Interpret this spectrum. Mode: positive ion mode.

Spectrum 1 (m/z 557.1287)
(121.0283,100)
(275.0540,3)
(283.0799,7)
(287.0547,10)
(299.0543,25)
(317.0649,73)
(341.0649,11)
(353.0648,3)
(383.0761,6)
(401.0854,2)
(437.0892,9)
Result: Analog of 3-[2-O-(4-Hydroxybenzoyl)-beta-D-glucopyranosyl]-2,4,4',6-tetrahydroxybenzophenone (O=C(OC1C(c2c(O)cc(O)c(C(=O)c3ccc(O)cc3)c2O)OC(CO)C(O)C1O)c1ccc(O)cc1); mass difference +27.9949, +CO. 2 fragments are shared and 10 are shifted. Likely C27H24O13, observed as [M+H]+. The link is tentative. RT = 4.9 min.
Peak formulas, by exact mass: 121.0283 C7H5O2+; 287.0547 C15H11O6+; 299.0543 C16H11O6+; 317.0649 C16H13O7+; 341.0649 C18H13O7+; 353.0648 C19H13O7+; 383.0761 C20H15O8+ (C7H10O5 lost); 401.0854 C20H17O9+ (C7H8O4 lost)

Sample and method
Source: Mangifera indica
MS platform: Orbitrap Fusion
Material: stem
Setting: botanical garden, adult live plants
Project: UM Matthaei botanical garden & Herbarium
Keywords: Plant peptides
